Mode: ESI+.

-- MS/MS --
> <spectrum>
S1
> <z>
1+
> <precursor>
556.2391
85.0291 52
103.0548 56 C8H7+
115.0544 32 C9H7+
122.0366 55
125.0598 34 C7H9O2+
128.0623 37
129.0701 156 C10H9+
131.0493 162 C9H7O+
137.0598 999 C8H9O2+
143.0491 30 C10H7O+
153.0545 75 C8H9O3+
157.0649 169 C11H9O+
160.0519 55
161.0599 60 C10H9O2+
163.0756 111 C10H11O2+
172.0522 38
174.0672 69
175.0755 343 C11H11O2+
187.0753 374 C12H11O2+
189.0909 320 C12H13O2+
203.0854 30 C16H11+
205.0858 44 C12H13O3+
207.1014 33 C12H15O3+
217.0860 90 C13H13O3+
219.0805 39 C16H11O+
231.0801 33 C17H11O+
247.0748 37
263.1061 39
270.0872 43
271.0963 34 C16H15O4+
279.1012 69
291.1012 113 C19H15O3+
311.1279 192
323.1277 188
329.1373 31
341.1384 278
Result: C26H34O12, [M+NH4]+, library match (level 2). SMILES COc1cc(C(O)C2COC(c3ccc(OC4OC(CO)C(O)C(O)C4O)c(OC)c3)C2CO)ccc1O Stereochemistry is not determined. (Lignans, neolignans and related compounds / Lignan glycosides). CE 27.5.

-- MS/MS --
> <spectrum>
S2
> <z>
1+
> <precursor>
556.2389
85.0290 10
93.0705 14
103.0547 62 C8H7+
107.0497 19
120.0811 999
131.0493 27
136.0756 12
149.0600 29
163.0393 13
166.0864 555 C9H12NO2+
167.0704 27
181.0862 13
211.0962 33
Result: Formula only (level 4): ion C26H38NO12+; adduct uncertain. CE 27.5.

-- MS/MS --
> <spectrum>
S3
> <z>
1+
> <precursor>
553.1125
67.0186 21 C4H3O+
68.9978 6
153.0181 82 C7H5O4+
171.0288 9
184.0730 9
253.0497 17 C15H9O4+
254.0574 21
257.0445 13 C14H9O5+
283.0596 9
286.0469 87 C15H10O6+•
361.0714 8
369.0753 19
385.0701 87
386.0771 8
401.1017 124 C24H17O6+ (C7H4O4 lost)
403.0804 18
405.0595 9
411.0461 5
413.0657 5
427.0796 8
429.0606 12 C24H13O8+ (C7H8O2 lost)
445.0911 9
469.0907 7
495.0703 10
511.1021 22 C29H19O9+ (C2H2O lost)
521.0865 79 C30H17O9+ (CH4O lost)
537.0814 243 C30H17O10+ (CH4 lost)
538.0883 30
553.1122 999 C31H21O10+ precursor
Result: C31H21O10+; most likely C31H20O10 as [M+H]+. No structure assigned. Confidence 0.99. CE 27.5.
Structure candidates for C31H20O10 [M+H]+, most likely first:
- 4'-O-Methylochnaflavone, COc1ccc(-c2cc(=O)c3c(O)cc(O)cc3o2)cc1Oc1ccc(-c2cc(=O)c3c(O)cc(O)cc3o2)cc1, p=0.21
- COc1ccc(-c2cc(=O)c3c(O)cc(O)cc3o2)cc1-c1cc(-c2cc(=O)c3c(O)cc(O)cc3o2)ccc1O (in silico), p=0.13
- not listed, p=0.66

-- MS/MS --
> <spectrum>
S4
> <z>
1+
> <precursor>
553.2277
69.0342 102 C4H5O+
69.9480 144
79.0548 76 C6H7+
81.0340 183 C5H5O+
85.0289 85 C4H5O2+
91.0546 133 C7H7+
95.0496 170 C6H7O+
103.0544 88 C8H7+
105.0704 88 C8H9+
107.0495 206 C7H7O+
119.0493 93 C8H7O+
121.0646 108 C8H9O+
131.0493 143 C9H7O+
137.0597 689 C8H9O2+
147.0438 224 C9H7O2+
149.0593 88 C9H9O2+
151.0385 81 C8H7O3+
151.0754 205 C9H11O2+
161.0595 110 C10H9O2+
163.0754 331 C10H11O2+
167.0703 520 C9H11O3+
175.0754 132 C11H11O2+
177.0544 76 C10H9O3+
179.0703 232 C10H11O3+
181.0859 999 C10H13O3+
191.0700 119 C11H11O3+
193.0862 113 C11H13O3+
195.1018 164 C11H15O3+
205.0861 80 C12H13O3+
207.1009 223
211.0963 84 C11H15O4+
213.1116 306
223.0959 97
225.1121 149 C12H17O4+
321.1332 89 C17H21O6+
453.3405 103
Result: Composition C27H37O12+; not identified further. Confidence 1.00. CE 27.5.

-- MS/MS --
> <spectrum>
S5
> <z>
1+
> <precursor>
557.2385
55.0187 201 C3H3O+
65.0394 31
79.0548 45 C6H7+
81.0341 38
91.0547 74 C7H7+
95.0496 72 C6H7O+
103.0546 146 C8H7+
105.0702 74 C8H9+
107.0495 84 C7H7O+
111.0445 68 C6H7O2+
115.0548 32
117.0703 70 C9H9+
121.0652 58 C8H9O+
122.0364 61
123.0441 81 C7H7O2+
125.0601 36
131.0493 316 C9H7O+
133.0649 97 C9H9O+
137.0598 999 C8H9O2+
145.0645 59 C10H9O+
149.0599 38
151.0389 177 C8H7O3+
151.0753 43 C9H11O2+
153.0550 53 C8H9O3+
161.0596 94 C10H9O2+
163.0390 37
163.0754 214 C10H11O2+
165.0909 73 C10H13O2+
173.0601 41 C11H9O2+
175.0759 55 C11H11O2+
177.0550 72 C10H9O3+
189.0907 66 C12H13O2+
195.0652 172 C10H11O4+
207.1020 37
271.0962 38
285.1131 40 C17H17O4+
Result: Composition C30H37O10+; not identified further. Confidence 0.99. CE 27.5.

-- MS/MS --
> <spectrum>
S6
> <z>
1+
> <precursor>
553.2070
79.0549 88 C6H7+
91.0548 112 C7H7+
103.0546 56 C8H7+
105.0704 82 C8H9+
107.0496 107 C7H7O+
119.0494 112 C8H7O+
123.0442 67 C7H7O2+
131.0492 103 C9H7O+
133.0648 87 C9H9O+
137.0597 202 C8H9O2+
145.0645 92 C10H9O+
147.0440 278 C9H7O2+
151.0392 67 C8H7O3+
153.0543 100 C8H9O3+
161.0599 267 C10H9O2+
167.0703 999 C9H11O3+
173.0598 192 C11H9O2+
177.0549 58 C10H9O3+
179.0715 63 C10H11O3+
185.0592 74 C12H9O2+
191.0702 92 C11H11O3+
193.0856 61 C11H13O3+
203.0858 53 C16H11+
219.0807 101 C16H11O+
235.0744 62
247.0751 70 C17H11O2+
249.0915 64 C17H13O2+
265.0863 54 C17H13O3+
277.0867 66 C18H13O3+
293.0812 75 C18H13O4+
295.0973 53 C18H15O4+
307.0958 101
325.1067 208 C19H17O5+
327.1221 138
337.1063 155
339.1234 90 C20H19O5+
Result: Composition C30H33O10+; not identified further. Confidence 0.99. CE 27.5.

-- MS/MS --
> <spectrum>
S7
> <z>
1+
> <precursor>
557.3837
55.0551 501 C4H7+
67.0550 707 C5H7+
69.0706 275 C5H9+
79.0549 454 C6H7+
81.0706 610 C6H9+
83.0497 129 C5H7O+
83.0861 503 C6H11+
91.0548 398 C7H7+
93.0704 410 C7H9+
95.0496 367 C6H7O+
95.0860 459 C7H11+
105.0703 344 C8H9+
107.0496 221 C7H7O+
107.0860 278 C8H11+
109.1015 342 C8H13+
111.0810 122 C7H11O+
117.0703 169 C9H9+
119.0857 364 C9H11+
121.1014 238 C9H13+
131.0856 301 C10H11+
133.1013 309 C10H13+
135.1171 123 C10H15+
145.1014 317 C11H13+
147.1169 164 C11H15+
149.0963 304 C10H13O+
159.1171 171 C12H15+
163.1119 499 C11H15O+
219.1746 126 C15H23O+
223.1333 177 C13H19O3+
239.1802 121 C18H23+
247.1700 317 C16H23O2+
257.1900 160 C18H25O+
265.1801 642 C16H25O3+
275.2004 999 C18H27O2+
293.2111 748 C18H29O3+
467.3740 330
Result: Composition C34H53O6+; not identified further. Confidence 0.96. CE 27.5.

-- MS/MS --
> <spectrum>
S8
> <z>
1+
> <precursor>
556.4209
55.0551 96 C4H7+
57.0343 67 C3H5O+
57.0708 221 C4H9+
67.0549 123 C5H7+
69.0709 79 C5H9+
70.9726 100
71.0863 166 C5H11+
79.0550 119 C6H7+
81.0705 157 C6H9+
83.0862 104 C6H11+
85.1017 135 C6H13+
89.0605 71
91.0550 93 C7H7+
93.0703 183 C7H9+
95.0861 282 C7H11+
97.0291 45 C5H5O2+
103.0752 50 C5H11O2+
105.0703 57 C8H9+
107.0496 76 C7H7O+
107.0860 134 C8H11+
109.1018 51 C8H13+
119.0863 75 C9H11+
121.1017 90 C9H13+
133.0867 71
135.1170 338 C10H15+
145.1017 156 C11H13+
163.1120 382 C11H15O+
181.1225 66 C11H17O2+
214.9170 53
217.9952 45
227.1276 629 C12H19O4+
283.1543 641 C15H23O5+
283.2624 99
313.2737 999 C19H37O3+
521.3840 754 C31H53O6+ (H2O + NH3 lost)
529.6812 46
Result: C31H58NO7+; most likely C31H54O7 as [M+NH4]+. No structure assigned. Class: Glycerolipids. Confidence 0.97. CE 27.5.

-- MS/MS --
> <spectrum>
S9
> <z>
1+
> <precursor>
557.3473
55.0187 233 C3H3O+
55.0551 430 C4H7+
67.0551 694 C5H7+
69.0706 462 C5H9+
79.0549 663 C6H7+
81.0342 211 C5H5O+
81.0705 750 C6H9+
83.0500 211 C5H7O+
83.0862 192 C6H11+
91.0548 660 C7H7+
93.0705 611 C7H9+
95.0132 139 C5H3O2+
95.0496 180 C6H7O+
95.0860 410 C7H11+
97.0652 254 C6H9O+
105.0703 894 C8H9+
107.0495 315 C7H7O+
107.0860 353 C8H11+
109.0652 133 C7H9O+
109.1016 135 C8H13+
117.0700 268 C9H9+
119.0858 488 C9H11+
121.1013 166 C9H13+
123.0805 119 C8H11O+
131.0856 376 C10H11+
133.1011 405 C10H13+
135.1171 168 C10H15+
145.1013 371 C11H13+
147.1172 231 C11H15+
149.0957 94 C10H13O+
159.1167 152 C12H15+
163.1116 171 C11H15O+
179.1432 238 C12H19O+
257.1906 104 C18H25O+
275.2006 999 C18H27O2+
557.3468 803 C33H49O7+ precursor
Result: Composition C33H49O7+; not identified further. Confidence 0.97. CE 27.5.

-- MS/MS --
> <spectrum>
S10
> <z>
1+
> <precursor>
562.3588
55.0551 175 C4H7+
57.0344 146 C3H5O+
67.0551 233 C5H7+
69.0705 73 C5H9+
79.0549 287 C6H7+
81.0342 944 C5H5O+
81.0706 261 C6H9+
83.0499 136 C5H7O+
83.0862 248 C6H11+
85.0291 136 C4H5O2+
91.0548 307 C7H7+
93.0706 198 C7H9+
95.0497 268 C6H7O+
95.0858 88 C7H11+
97.0652 86 C6H9O+
105.0705 167 C8H9+
107.0858 94 C8H11+
109.1013 97 C8H13+
111.0806 114 C7H11O+
119.0858 181 C9H11+
121.1014 93 C9H13+
129.0701 139 C10H9+
131.0857 123 C10H11+
133.1014 107 C10H13+
147.1169 105 C11H15+
157.1011 142 C12H13+
175.1118 116 C12H15O+
193.1224 313 C12H17O2+
211.1331 187 C12H19O3+
267.1591 999 C15H23O4+
285.1695 264 C15H25O5+
367.2254 114
385.2355 129
433.2571 90
459.2744 519 C27H39O6+ (CH13NO4 lost)
477.2835 419
Result: C28H52NO10+; most likely C28H48O10 as [M+NH4]+. No structure assigned. Confidence 0.98. CE 27.5.

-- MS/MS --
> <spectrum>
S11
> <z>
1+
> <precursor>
557.3837
55.0551 220 C4H7+
67.0550 404 C5H7+
69.0707 169 C5H9+
79.0549 403 C6H7+
81.0706 430 C6H9+
91.0548 360 C7H7+
93.0704 328 C7H9+
95.0861 251 C7H11+
105.0703 347 C8H9+
107.0859 177 C8H11+
117.0701 148 C9H9+
119.0857 287 C9H11+
129.0698 177 C10H9+
131.0856 298 C10H11+
133.1014 123 C10H13+
141.0703 110 C11H9+
143.0856 231 C11H11+
145.1012 283 C11H13+
147.1169 176 C11H15+
155.0857 171 C12H11+
157.1013 163 C12H13+
159.1169 214 C12H15+
161.1328 143 C12H17+
169.1010 166 C13H13+
171.1168 191 C13H15+
173.1332 111 C13H17+
183.1170 168 C14H15+
185.1323 130 C14H17+
195.1159 114
197.1320 134 C15H17+
259.2062 132 C18H27O+
447.3259 231 C31H43O2+ (C3H10O4 lost)
465.3372 314 C31H45O3+ (C3H8O3 lost)
483.3467 213 C31H47O4+ (C3H6O2 lost)
539.3730 999 C34H51O5+ (H2O lost)
557.3839 487 C34H53O6+ precursor
Result: Composition C34H53O6+; not identified further. Confidence 1.00. CE 27.5.

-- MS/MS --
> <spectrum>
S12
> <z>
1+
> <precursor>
563.1967
53.0395 66 C4H5+
59.0500 120 C3H7O+
67.0552 45 C5H7+
69.0342 86 C4H5O+
79.0549 143 C6H7+
81.0342 76 C5H5O+
83.0497 117 C5H7O+
85.0290 108 C4H5O2+
91.0547 85 C7H7+
93.0704 60 C7H9+
95.0497 317 C6H7O+
97.0289 117 C5H5O2+
103.0546 106 C8H7+
107.0496 757 C7H7O+
109.0288 863 C6H5O2+
109.0653 50 C7H9O+
111.0444 127 C6H7O2+
121.0650 167 C8H9O+
123.0445 113 C7H7O2+
125.0235 143 C6H5O3+
127.0395 45 C6H7O3+
131.0492 111 C9H7O+
135.0442 437 C8H7O2+
137.0598 146 C8H9O2+
139.0393 384 C7H7O3+
149.0599 297 C9H9O2+
151.0392 282 C8H7O3+
153.0544 107 C8H9O3+
165.0549 590 C9H9O3+
167.0705 245 C9H11O3+
177.0548 999 C10H9O3+
195.0655 208 C10H11O4+
209.0810 681 C11H13O4+
351.1081 62 C17H19O8+
369.1184 204 C17H21O9+ (C7H14O6 lost)
563.2047 60 C24H35O15+ precursor
Result: Composition C24H35O15+; not identified further. Confidence 0.94. CE 27.5.

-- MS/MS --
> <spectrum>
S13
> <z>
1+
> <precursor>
556.2390
69.0342 39
81.0341 36
85.0290 146 C4H5O2+
91.0548 125 C7H7+
97.0287 36
103.0546 174 C8H7+
105.0699 63 C8H9+
107.0495 74 C7H7O+
119.0494 129 C8H7O+
121.0650 37
123.0806 39
130.0415 37
131.0493 594 C9H7O+
133.0285 44 C8H5O2+
133.0649 66 C9H9O+
137.0598 150 C8H9O2+
147.0440 144 C9H7O2+
149.0599 115 C9H9O2+
151.0755 194 C9H11O2+
153.0545 80 C8H9O3+
161.0599 118 C10H9O2+
162.0676 135 C10H10O2+•
163.0754 999 C10H11O2+
165.0546 62 C9H9O3+
167.0705 35
177.0546 86 C10H9O3+
179.0704 277 C10H11O3+
181.0860 115 C10H13O3+
193.0860 54 C11H13O3+
197.0810 230 C10H13O4+
207.1014 32
223.0965 55 C12H15O4+
327.1228 340
347.1492 38
359.1487 260 C20H23O6+ (C6H15NO6 lost)
377.1595 138 C20H25O7+ (C6H13NO5 lost)
Result: C26H38NO12+; most likely C26H34O12 as [M+NH4]+. No structure assigned. Class: Lignan glycosides. Confidence 0.95. CE 27.5.

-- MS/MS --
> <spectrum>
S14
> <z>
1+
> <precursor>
563.1965
53.0393 82 C4H5+
59.0499 95 C3H7O+
69.0341 124 C4H5O+
79.0548 248 C6H7+
81.0341 69 C5H5O+
83.0498 110 C5H7O+
85.0293 163 C4H5O2+
91.0548 98 C7H7+
95.0497 396 C6H7O+
97.0288 124 C5H5O2+
103.0547 102 C8H7+
107.0495 842 C7H7O+
109.0288 999 C6H5O2+
109.0651 82 C7H9O+
111.0443 161 C6H7O2+
121.0649 259 C8H9O+
123.0444 139 C7H7O2+
125.0233 120 C6H5O3+
127.0390 69 C6H7O3+
131.0490 94 C9H7O+
135.0442 471 C8H7O2+
137.0597 70 C8H9O2+
139.0391 501 C7H7O3+
149.0596 340 C9H9O2+
151.0390 244 C8H7O3+
153.0551 132 C8H9O3+
157.0495 72 C7H9O4+
159.0439 67 C10H7O2+
163.0387 129 C9H7O3+
165.0548 768 C9H9O3+
167.0708 315 C9H11O3+
177.0547 889 C10H9O3+
195.0651 261 C10H11O4+
209.0810 840 C11H13O4+
351.1065 90
369.1191 233 C17H21O9+ (C7H14O6 lost)
Result: Composition C24H35O15+; not identified further. Confidence 0.94. CE 27.5.

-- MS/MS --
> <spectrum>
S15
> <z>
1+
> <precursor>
554.2228
53.0393 66 C4H5+
69.0343 169 C4H5O+
79.0548 126 C6H7+
81.0342 133 C5H5O+
81.0706 115 C6H9+
85.0290 284 C4H5O2+
91.0547 99 C7H7+
95.0497 156 C6H7O+
97.0288 142 C5H5O2+
105.0704 106 C8H9+
107.0496 169 C7H7O+
108.0811 118 C7H10N+
109.0287 192 C6H5O2+
109.0652 199 C7H9O+
111.0807 145 C7H11O+
119.0494 224 C8H7O+
121.0651 132 C8H9O+
123.0443 235 C7H7O2+
127.0391 93 C6H7O3+
133.0647 81 C9H9O+
141.0546 881 C7H9O3+
147.0439 120 C9H7O2+
148.0756 359 C9H10NO+
165.0547 193 C9H9O3+
179.0707 89 C10H11O3+
211.0965 500 C11H15O4+
244.0968 639 C14H14NO3+
272.1277 216 C16H18NO3+
290.1020 141 C15H16NO5+
304.1189 99 C16H18NO5+
314.1386 226 C18H20NO4+
342.1336 191 C19H20NO5+
360.1442 116 C19H22NO6+ (C7H14O6 lost)
374.1595 772 C20H24NO6+ (C6H12O6 lost)
392.1702 999 C20H26NO7+ (C6H10O5 lost)
554.2228 482 C26H36NO12+ precursor
Result: Composition C26H36NO12+; not identified further. Class: Prenol lipids. Confidence 0.99. CE 27.5.

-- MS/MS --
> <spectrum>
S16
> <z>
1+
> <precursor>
556.2391
85.0291 52
103.0548 56 C8H7+
115.0544 32 C9H7+
122.0366 55
125.0598 34 C7H9O2+
128.0623 37
129.0701 156 C10H9+
131.0493 162 C9H7O+
137.0598 999 C8H9O2+
143.0491 30 C10H7O+
153.0545 75 C8H9O3+
157.0649 169 C11H9O+
160.0519 55
161.0599 60 C10H9O2+
163.0756 111 C10H11O2+
172.0522 38
174.0672 69
175.0755 343 C11H11O2+
187.0753 374 C12H11O2+
189.0909 320 C12H13O2+
203.0854 30 C16H11+
205.0858 44 C12H13O3+
207.1014 33 C12H15O3+
217.0860 90 C13H13O3+
219.0805 39 C16H11O+
231.0801 33 C17H11O+
247.0748 37
263.1061 39
270.0872 43
271.0963 34 C16H15O4+
279.1012 69
291.1012 113 C19H15O3+
311.1279 192
323.1277 188
329.1373 31
341.1384 278
Result: Level 2: C26H34O12 | [M+NH4]+ | COc1cc(C(O)C2COC(c3ccc(OC4OC(CO)C(O)C(O)C4O)c(OC)c3)C2CO)ccc1O A positional isomer or stereoisomer could give the same spectrum. (Lignans, neolignans and related compounds > Lignan glycosides). CE 27.5.

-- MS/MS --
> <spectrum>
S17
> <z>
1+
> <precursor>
553.2067
79.0548 90 C6H7+
91.0549 222 C7H7+
103.0547 131 C8H7+
105.0705 126 C8H9+
107.0495 174 C7H7O+
111.0443 102 C6H7O2+
119.0495 194 C8H7O+
125.0233 87 C6H5O3+
125.0600 97 C7H9O2+
131.0492 172 C9H7O+
133.0646 92 C9H9O+
137.0597 323 C8H9O2+
145.0652 165 C10H9O+
147.0442 363 C9H7O2+
153.0547 308 C8H9O3+
161.0598 348 C10H9O2+
167.0704 999 C9H11O3+
173.0598 273 C11H9O2+
179.0703 148 C10H11O3+
185.0596 88 C12H9O2+
191.0702 124 C11H11O3+
219.0805 175 C16H11O+
235.0758 81 C16H11O2+
237.0916 97 C16H13O2+
247.0749 107 C17H11O2+
249.0910 91 C17H13O2+
262.0628 86
275.0694 89
277.0859 116 C18H13O3+
293.0802 173
295.0956 84
307.0967 184 C19H15O4+
325.1071 509 C19H17O5+
327.1229 166 C19H19O5+
337.1075 356 C20H17O5+
339.1224 118 C20H19O5+
Result: Composition C30H33O10+; not identified further. Confidence 0.99. CE 27.5.

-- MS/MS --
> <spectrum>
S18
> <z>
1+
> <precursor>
556.2231
55.0551 43 C4H7+
69.0339 17
71.0134 35
79.0548 31
81.0339 26
81.0705 277 C6H9+
83.0498 39
85.0289 63 C4H5O2+
91.0548 45 C7H7+
93.0703 41 C7H9+
95.0493 17
95.0859 55 C7H11+
97.0290 61 C5H5O2+
103.0545 20
105.0703 113 C8H9+
107.0498 27
107.0860 21
109.0286 16
109.0651 582 C7H9O+
121.0651 15
123.0804 91 C8H11O+
127.0390 26
133.0648 142 C9H9O+
137.0597 217 C8H9O2+
145.0493 31
149.0589 18
151.0753 416 C9H11O2+
161.0594 113 C10H9O2+
179.0702 895 C10H11O3+
197.0807 420 C10H13O4+
215.0913 999 C10H15O5+
233.1024 34
341.1237 66
359.1341 36
367.3286 15
Result: C22H38NO15+; most likely C22H34O15 as [M+NH4]+. No structure assigned. Class: Prenol lipids. Confidence 1.00. CE 27.5.

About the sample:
Study organism: Lonicera japonica
Acquired on: Q Exactive
Dataset: Reference metabolome of Lonicera japonica, several tissues, redundant spectra removed
